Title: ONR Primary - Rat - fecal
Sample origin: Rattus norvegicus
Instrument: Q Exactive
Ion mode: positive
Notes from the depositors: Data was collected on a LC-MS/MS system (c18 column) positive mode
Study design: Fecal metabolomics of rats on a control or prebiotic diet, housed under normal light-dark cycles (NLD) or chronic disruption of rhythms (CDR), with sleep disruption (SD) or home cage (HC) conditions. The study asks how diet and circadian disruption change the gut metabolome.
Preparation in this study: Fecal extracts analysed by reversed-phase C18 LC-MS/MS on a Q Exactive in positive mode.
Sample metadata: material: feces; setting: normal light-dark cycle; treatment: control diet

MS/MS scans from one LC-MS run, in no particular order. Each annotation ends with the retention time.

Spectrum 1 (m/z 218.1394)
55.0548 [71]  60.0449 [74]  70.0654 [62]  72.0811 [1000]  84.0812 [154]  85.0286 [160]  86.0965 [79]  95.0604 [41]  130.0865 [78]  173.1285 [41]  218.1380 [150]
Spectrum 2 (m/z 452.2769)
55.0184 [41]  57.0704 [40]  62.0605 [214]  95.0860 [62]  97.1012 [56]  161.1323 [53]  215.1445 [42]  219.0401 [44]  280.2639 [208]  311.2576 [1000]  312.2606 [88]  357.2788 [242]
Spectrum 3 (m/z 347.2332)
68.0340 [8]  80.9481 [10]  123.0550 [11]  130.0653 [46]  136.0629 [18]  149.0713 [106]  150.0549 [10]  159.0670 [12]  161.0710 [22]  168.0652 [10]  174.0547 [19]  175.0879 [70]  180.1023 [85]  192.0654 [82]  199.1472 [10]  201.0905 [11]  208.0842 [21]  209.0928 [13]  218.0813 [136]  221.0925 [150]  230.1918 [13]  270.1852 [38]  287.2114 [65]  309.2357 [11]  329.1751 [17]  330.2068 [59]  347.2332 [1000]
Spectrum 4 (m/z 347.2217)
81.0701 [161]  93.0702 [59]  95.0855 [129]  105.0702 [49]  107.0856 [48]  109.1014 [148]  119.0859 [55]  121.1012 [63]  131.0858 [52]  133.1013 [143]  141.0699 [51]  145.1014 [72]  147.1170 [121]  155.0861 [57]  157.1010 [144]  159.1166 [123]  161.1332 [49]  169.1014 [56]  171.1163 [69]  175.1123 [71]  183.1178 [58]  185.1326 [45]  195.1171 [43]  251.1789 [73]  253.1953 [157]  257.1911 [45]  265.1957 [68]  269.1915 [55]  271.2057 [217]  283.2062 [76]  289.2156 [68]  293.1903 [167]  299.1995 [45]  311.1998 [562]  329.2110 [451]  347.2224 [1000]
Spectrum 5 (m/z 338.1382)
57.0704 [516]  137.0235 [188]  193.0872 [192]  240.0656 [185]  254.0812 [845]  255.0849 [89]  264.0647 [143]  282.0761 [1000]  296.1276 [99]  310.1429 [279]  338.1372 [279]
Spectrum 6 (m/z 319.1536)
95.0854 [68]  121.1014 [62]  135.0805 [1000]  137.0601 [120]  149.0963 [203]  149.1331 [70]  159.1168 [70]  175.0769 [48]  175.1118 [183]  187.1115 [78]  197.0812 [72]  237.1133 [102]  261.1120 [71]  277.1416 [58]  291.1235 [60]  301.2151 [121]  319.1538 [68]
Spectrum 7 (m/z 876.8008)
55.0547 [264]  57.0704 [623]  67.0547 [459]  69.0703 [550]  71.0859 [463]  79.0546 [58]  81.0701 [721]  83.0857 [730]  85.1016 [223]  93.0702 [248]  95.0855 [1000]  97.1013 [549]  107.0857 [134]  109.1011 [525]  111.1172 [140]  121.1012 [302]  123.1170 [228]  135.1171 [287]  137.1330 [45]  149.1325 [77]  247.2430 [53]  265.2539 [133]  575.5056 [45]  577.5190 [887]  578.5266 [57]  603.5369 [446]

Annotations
1 (218.1394): Composition C10H20NO4+; not identified further. Estimated probability 1.00. Observed at 0.5 min.
Peaks: 55.0548: C4H7+ (C6H13NO4 lost) | 60.0449: C2H6NO+ (C8H14O3 lost) | 70.0654: C4H8N+ (C6H12O4 lost) | 72.0811: C4H10N+ (C6H10O4 lost) | 84.0812: C5H10N+ (C5H10O4 lost) | 85.0286: C4H5O2+ (C6H15NO2 lost) | 86.0965: C5H12N+ (C5H8O4 lost) | 130.0865: C6H12NO2+ (C4H8O2 lost) | 218.1380: C10H20NO4+ precursor
2 (452.2769): Fragments are those of a lysophosphatidylethanolamine. Mass fits LPE 16:1, C21H42NO7P, as [M+H]+. Double-bond position and branching are not determined. Observed at 6.1 min.
Peaks: 55.0184: C3H3O+ | 57.0704: C4H9+ | 62.0605: C2H8NO+ | 95.0860: C7H11+ | 97.1012: C7H13+ | 161.1323: C12H17+ | 280.2639: C18H34NO+ (C3H9O6P lost) | 311.2576: C19H35O3+ (C2H8NO4P lost)
3 (347.2332): Likely formula C20H30N2O3 ([M+H]+, ion C20H31N2O3+). Estimated probability 0.88. Observed at 5.0 min.
Peaks: 123.0550: C6H7N2O+ | 130.0653: C9H8N+ | 136.0629: C7H8N2O+• | 149.0713: C8H9N2O+ (C12H22O2 lost) | 150.0549: C8H8NO2+ (C12H23NO lost) | 161.0710: C9H9N2O+ (C11H22O2 lost) | 168.0652: C8H10NO3+ (C12H21N lost) | 174.0547: C10H8NO2+ (C10H23NO lost) | 180.1023: C10H14NO2+ (C10H17NO lost) | 192.0654: C10H10NO3+ (C10H21N lost) | 201.0905: C13H13O2+ (C7H18N2O lost) | 208.0842: C10H12N2O3+• | 209.0928: C10H13N2O3+ (C10H18 lost) | 218.0813: C12H12NO3+ (C8H19N lost) | 221.0925: C11H13N2O3+ (C9H18 lost) | 270.1852: C18H24NO+ (C2H7NO2 lost) | 287.2114: C18H27N2O+ (C2H4O2 lost) | 330.2068: C20H28NO3+ (NH3 lost) | 347.2332: C20H31N2O3+ precursor
4 (347.2217): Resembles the [M+H-H2O]+ spectrum of Gitoxigenin (CC12CCC(O)CC1CCC1C2CCC2(C)C(C3=CC(=O)OC3)C(O)CC12O, m/z 373.2373); the precursor differs by -C2H2. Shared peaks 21, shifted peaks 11. Ion formula C21H31O4+. Treat the relationship as a lead only. Observed at 3.0 min.
Peaks: 81.0701: C6H9+ | 93.0702: C7H9+ | 95.0855: C7H11+ | 105.0702: C8H9+ | 107.0856: C8H11+ | 109.1014: C8H13+ | 119.0859: C9H11+ | 121.1012: C9H13+ | 131.0858: C10H11+ | 133.1013: C10H13+ | 141.0699: C11H9+ | 145.1014: C11H13+ | 147.1170: C11H15+ | 155.0861: C12H11+ (C9H20O4 lost) | 157.1010: C12H13+ (C9H18O4 lost) | 159.1166: C12H15+ (C9H16O4 lost) | 161.1332: C12H17+ (C9H14O4 lost) | 169.1014: C13H13+ (C8H18O4 lost) | 171.1163: C13H15+ (C8H16O4 lost) | 183.1178: C14H15+ (C7H16O4 lost) | 185.1326: C14H17+ (C7H14O4 lost) | 265.1957: C20H25+ (CH6O4 lost) | 283.2062: C20H27O+ (CH2O2 + H2O lost) | 293.1903: C21H25O+ (3 H2O lost) | 311.1998: C21H27O2+ (2 H2O lost) | 329.2110: C21H29O3+ (H2O lost) | 347.2224: C21H31O4+ precursor
5 (338.1382): Composition C20H20NO4+; not identified further. Estimated probability 0.92. Observed at 4.9 min.
Peaks: 57.0704: C4H9+ | 137.0235: C7H5O3+ | 240.0656: C14H10NO3+ (C6H10O lost) | 254.0812: C15H12NO3+ (C5H8O lost) | 264.0647: C16H10NO3+ (C4H10O lost) | 282.0761: C16H12NO4+ (C4H8 lost) | 296.1276: C18H18NO3+ (C2H2O lost) | 310.1429: C19H20NO3+ (CO lost) | 338.1372: C20H20NO4+ precursor
6 (319.1536): Tentative composition C18H23O5+. Estimated probability 0.74. Observed at 5.2 min.
Peaks: 95.0854: C7H11+ | 121.1014: C9H13+ (C9H10O5 lost) | 135.0805: C9H11O+ (C9H12O4 lost) | 137.0601: C8H9O2+ (C10H14O3 lost) | 149.0963: C10H13O+ (C8H10O4 lost) | 149.1331: C11H17+ (C7H6O5 lost) | 159.1168: C12H15+ (C6H8O5 lost) | 175.1118: C12H15O+ (C6H8O4 lost) | 187.1115: C13H15O+ (C5H8O4 lost) | 197.0812: C10H13O4+ (C8H10O lost) | 237.1133: C13H17O4+ (C5H6O lost) | 261.1120: C15H17O4+ (C3H6O lost) | 291.1235: C16H19O5+ (C2H4 lost) | 319.1538: C18H23O5+ precursor
7 (876.8008): Level 3: TG 52:2 | C55H102O6 | [M+NH4]+. Observed at 9.7 min.
Peaks: 55.0547: C4H7+ | 57.0704: C4H9+ | 67.0547: C5H7+ | 69.0703: C5H9+ | 71.0859: C5H11+ | 79.0546: C6H7+ | 81.0701: C6H9+ | 83.0857: C6H11+ | 85.1016: C6H13+ | 93.0702: C7H9+ | 95.0855: C7H11+ | 97.1013: C7H13+ | 107.0857: C8H11+ | 109.1011: C8H13+ | 111.1172: C8H15+ | 121.1012: C9H13+ | 123.1170: C9H15+ | 135.1171: C10H15+ | 137.1330: C10H17+ | 149.1325: C11H17+ | 247.2430: C18H31+ | 265.2539: C18H33O+ | 575.5056: C37H67O4+ | 577.5190: C37H69O4+ | 603.5369: C39H71O4+
